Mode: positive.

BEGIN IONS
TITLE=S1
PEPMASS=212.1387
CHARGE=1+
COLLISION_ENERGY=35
71.0600 22 C3H7N2+
98.0598 19 C5H8NO+
112.8972 12
142.0858 28 C7H12NO2+
170.2099 11
197.1317 25
212.1387 100 C10H18N3O2+ precursor
END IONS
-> Ion formula C10H18N3O2+; adduct and structure open. Elutes at 476 s.

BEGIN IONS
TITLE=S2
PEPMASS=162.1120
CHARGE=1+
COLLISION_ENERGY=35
58.0647 9 C3H8N+
60.0804 38 C3H10N+
64.8816 10
71.9311 8
85.0281 15 C4H5O2+
86.0586 8 C4H8NO+
102.0910 9 C5H12NO+
103.0385 26 C4H7O3+
115.0953 8
162.1118 100 C7H16NO3+ precursor
END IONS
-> Ion formula C7H16NO3+; adduct and structure open. Elutes at 514 s.

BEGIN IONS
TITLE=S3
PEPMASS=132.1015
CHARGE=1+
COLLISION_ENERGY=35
50.9925 6
53.9145 6
60.0253 7
86.0960 100 C5H12N+
129.8718 7
END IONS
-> Likely formula C6H13NO2 ([M+H]+, ion C6H14NO2+). Elutes at 477 s.
Ranked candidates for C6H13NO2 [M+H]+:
  Isoleucine, CCC(C)C(N)C(=O)O, p=30%
  Leucine, CC(C)CC(N)C(=O)O, p=4%
  other, p=66%

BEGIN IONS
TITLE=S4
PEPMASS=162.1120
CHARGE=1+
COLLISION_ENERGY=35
57.0331 6 C3H5O+
60.0804 34 C3H10N+
66.0190 2
85.0280 24 C4H5O2+
102.0908 19 C5H12NO+
103.0384 41 C4H7O3+
162.1119 100 C7H16NO3+ precursor
END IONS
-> Ion formula C7H16NO3+; adduct and structure open. Likely class: Organonitrogen compounds. Elutes at 505 s.

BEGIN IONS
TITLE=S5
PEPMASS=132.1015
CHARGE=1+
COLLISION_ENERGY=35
58.0648 41 C3H8N+
59.0328 1
59.0726 13
60.0804 7 C3H10N+
64.9959 1
68.0491 2 C4H6N+
71.0763 1
72.0804 1
73.0280 6 C3H5O2+
86.0596 3 C4H8NO+
86.0959 5 C5H12N+
87.9549 1
132.1013 100 C6H14NO2+ precursor
END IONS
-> Ion formula C6H14NO2+; adduct and structure open. Elutes at 510 s.
Ranked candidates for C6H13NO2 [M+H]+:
  Alanine betaine, CC(C(=O)[O-])[N+](C)(C)C, p=26%
  other, p=74%

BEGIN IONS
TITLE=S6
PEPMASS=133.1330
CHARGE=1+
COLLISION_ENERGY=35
51.0563 3
70.0648 2
72.0804 100 C4H10N+
79.0496 2
END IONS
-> Likely formula C6H16N2O ([M+H]+, ion C6H17N2O+). Elutes at 515 s.
Ranked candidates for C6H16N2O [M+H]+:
  CCNCC[N+](C)(C)[O-] (in silico), p=7%
  2-[2-(ethylamino)ethoxy]ethanamine, CCNCCOCCN, p=5%
  other, p=88%

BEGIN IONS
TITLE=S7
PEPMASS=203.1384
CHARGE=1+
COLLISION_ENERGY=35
60.0803 23 C3H10N+
157.1326 27 C8H17N2O+
157.9436 23
172.0963 24 C8H14NO3+
176.8172 22
203.1382 100 C9H19N2O3+ precursor
END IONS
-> Ion formula C9H19N2O3+; adduct and structure open. Likely class: Carboxylic acids and derivatives. Elutes at 507 s.

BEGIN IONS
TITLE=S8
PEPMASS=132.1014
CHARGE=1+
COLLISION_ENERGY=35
58.0648 96 C3H8N+
59.0726 66
69.0695 6 C5H9+
86.0959 26 C5H12N+
132.1013 100 C6H14NO2+ precursor
END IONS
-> Ion formula C6H14NO2+; adduct and structure open. Elutes at 492 s.
Ranked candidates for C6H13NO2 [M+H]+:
  Alanine betaine, CC(C(=O)[O-])[N+](C)(C)C, p=27%
  other, p=73%

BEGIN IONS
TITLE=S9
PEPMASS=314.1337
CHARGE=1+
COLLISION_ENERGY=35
60.0439 5 C2H6NO+
70.0648 4 C4H8N+
83.0600 5 C4H7N2+
84.0439 100 C4H6NO+
101.0705 32 C4H9N2O+
128.0813 22 C5H10N3O+
129.0393 5
129.0652 38 C5H9N2O2+
143.0810 10 C6H11N2O2+
146.0917 20 C5H12N3O2+
148.0682 4
171.0756 23 C7H11N2O3+
307.3557 4
END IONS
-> Ion formula C13H20N3O6+; adduct and structure open. Elutes at 511 s.

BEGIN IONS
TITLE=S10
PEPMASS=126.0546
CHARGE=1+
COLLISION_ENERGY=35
53.0383 8 C4H5+
54.0335 4 C3H4N+
55.0176 2 C3H3O+
55.0540 2 C4H7+
56.0491 5 C3H6N+
56.9644 3
70.0648 4 C4H8N+
71.0124 9 C3H3O2+
80.0491 8 C5H6N+
81.0331 9 C5H5O+
84.9593 6
98.0595 2 C5H8NO+
108.0439 7 C6H6NO+
109.0281 2 C6H5O2+
112.0715 2
126.0544 100 C6H8NO2+ precursor
END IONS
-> Likely formula C6H7NO2 ([M+H]+, ion C6H8NO2+). Elutes at 514 s.
Ranked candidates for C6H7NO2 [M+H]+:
  2-methyl-4H-1,4-oxazepin-5-one, CC1=CNC(=O)C=CO1, p=6%
  Cc1occc(=O)c1N (in silico), p=4%
  Cc1c(N)occc1=O (in silico), p=3%
  other, p=87%

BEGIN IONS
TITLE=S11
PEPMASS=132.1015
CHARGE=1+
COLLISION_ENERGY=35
54.0809 5
58.0648 71 C3H8N+
59.0726 44
64.0835 7
72.0805 7 C4H10N+
81.0028 5
86.0960 35 C5H12N+
132.1013 100 C6H14NO2+ precursor
END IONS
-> Ion formula C6H14NO2+; adduct and structure open. Elutes at 488 s.
Ranked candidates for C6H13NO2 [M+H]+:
  Alanine betaine, CC(C(=O)[O-])[N+](C)(C)C, p=27%
  other, p=73%

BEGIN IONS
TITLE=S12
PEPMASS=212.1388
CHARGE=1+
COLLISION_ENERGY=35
71.0599 25 C3H7N2+
85.0306 2
97.9148 2
98.0595 18 C5H8NO+
107.1017 2
114.1020 11 C5H12N3+
142.0857 19 C7H12NO2+
155.0841 3
155.8629 2
169.0967 3 C8H13N2O2+
197.1319 4
212.1386 100 C10H18N3O2+ precursor
END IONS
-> Ion formula C10H18N3O2+; adduct and structure open. Elutes at 473 s.

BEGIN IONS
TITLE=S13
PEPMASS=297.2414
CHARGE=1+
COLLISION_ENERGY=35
71.0849 64 C5H11+
93.0692 58 C7H9+
183.1376 100 C11H19O2+
259.1850 72
END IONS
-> Ion formula C18H33O3+; adduct and structure open. Elutes at 515 s.

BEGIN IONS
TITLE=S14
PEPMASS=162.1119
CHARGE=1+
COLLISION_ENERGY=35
57.0332 1
58.0648 5 C3H8N+
59.0488 1
59.0726 2
60.0804 32 C3H10N+
61.0280 2 C2H5O2+
73.0280 1 C3H5O2+
85.0279 3 C4H5O2+
102.0908 4 C5H12NO+
103.0384 15 C4H7O3+
162.1118 100 C7H16NO3+ precursor
END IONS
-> Ion formula C7H16NO3+; adduct and structure open. Likely class: Organonitrogen compounds. Elutes at 511 s.

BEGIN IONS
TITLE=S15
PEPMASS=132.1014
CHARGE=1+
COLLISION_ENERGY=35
58.0648 89 C3H8N+
59.0726 55
69.0695 2
86.0960 14 C5H12N+
132.1013 100 C6H14NO2+ precursor
END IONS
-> Ion formula C6H14NO2+; adduct and structure open. Elutes at 498 s.
Ranked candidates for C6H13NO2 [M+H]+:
  Alanine betaine, CC(C(=O)[O-])[N+](C)(C)C, p=27%
  other, p=73%

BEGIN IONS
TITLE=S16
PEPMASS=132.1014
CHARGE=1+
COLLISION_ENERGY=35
58.0647 57 C3H8N+
59.0727 45
86.0959 100 C5H12N+
87.8969 19
115.9311 19
132.1014 92 C6H14NO2+ precursor
END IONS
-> Likely formula C6H13NO2 ([M+H]+, ion C6H14NO2+). Likely class: Carboxylic acids and derivatives. Elutes at 501 s.
Ranked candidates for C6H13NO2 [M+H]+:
  Isoleucine, CCC(C)C(N)C(=O)O, p=17%
  other, p=83%

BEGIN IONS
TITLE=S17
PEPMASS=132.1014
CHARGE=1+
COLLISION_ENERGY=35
58.0648 59 C3H8N+
59.0727 41
60.0401 16
76.8777 15
86.0959 49 C5H12N+
92.8977 15
132.1013 100 C6H14NO2+ precursor
END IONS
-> Ion formula C6H14NO2+; adduct and structure open. Elutes at 513 s.
Ranked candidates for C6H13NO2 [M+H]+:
  Alanine betaine, CC(C(=O)[O-])[N+](C)(C)C, p=26%
  other, p=74%

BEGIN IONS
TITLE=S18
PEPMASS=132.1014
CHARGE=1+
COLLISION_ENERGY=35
58.0649 41 C3H8N+
60.0553 26
69.0695 30 C5H9+
70.0339 19
72.0553 96
82.0648 18 C5H8N+
86.0961 100 C5H12N+
90.0542 27 C3H8NO2+
112.1164 19
132.1013 60 C6H14NO2+ precursor
END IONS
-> Likely formula C6H13NO2 ([M+H]+, ion C6H14NO2+). Likely class: Carboxylic acids and derivatives. Elutes at 504 s.

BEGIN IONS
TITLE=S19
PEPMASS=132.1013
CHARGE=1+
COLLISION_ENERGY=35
50.9203 20
72.0552 58
72.0804 26 C4H10N+
86.0959 100 C5H12N+
90.0546 28 C3H8NO2+
129.0066 24
END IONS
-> Likely formula C6H13NO2 ([M+H]+, ion C6H14NO2+). Elutes at 507 s.
Ranked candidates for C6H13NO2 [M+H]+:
  2-(propylamino)propanoic acid, CCCNC(C)C(=O)O, p=28%
  other, p=72%

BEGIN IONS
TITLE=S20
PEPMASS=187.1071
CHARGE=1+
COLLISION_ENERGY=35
53.0384 5 C4H5+
70.0647 100 C4H8N+
78.0248 5
88.0211 13
89.9627 5
118.9668 29
119.9745 16
187.1065 8 C8H15N2O3+ precursor
END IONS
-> Likely formula C8H14N2O3 ([M+H]+, ion C8H15N2O3+). Elutes at 513 s.
Ranked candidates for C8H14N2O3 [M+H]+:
  H-pro-ala-oh, CC(NC(=O)C1CCCN1)C(=O)O, p=38%
  Alanyl-proline, CC(N)C(=O)N1CCCC1C(=O)O, p=4%
  other, p=58%

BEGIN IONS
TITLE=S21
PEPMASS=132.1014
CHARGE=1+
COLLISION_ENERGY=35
72.0491 2
72.0804 2
81.1058 2
86.0960 100 C5H12N+
END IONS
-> Likely formula C6H13NO2 ([M+H]+, ion C6H14NO2+). Elutes at 480 s.
Ranked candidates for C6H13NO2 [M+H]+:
  Leucine, CC(C)CC(N)C(=O)O, p=20%
  Isoleucine, CCC(C)C(N)C(=O)O, p=6%
  other, p=74%

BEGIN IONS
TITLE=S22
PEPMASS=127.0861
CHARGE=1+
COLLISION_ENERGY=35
51.0503 16
52.8932 18
61.0817 16
85.0756 100 C4H9N2+
END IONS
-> Likely formula C6H10N2O ([M+H]+, ion C6H11N2O+). Elutes at 494 s.

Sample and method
Organism: Homo sapiens
MS platform: Obitrap ID-X Tribrid
Sample metadata: clinical group: deceased body donor; decomposition stage: Skeletonised; material: tibial bone; time: 219 days post-mortem; method: HILIC, positive ESI, metabolomics
Data set: The “ForensOMICS” approach to forensic post-mortem interval estimation: combining metabolomics, lipidomics and proteomics for the analysis human skeletal remains
Repository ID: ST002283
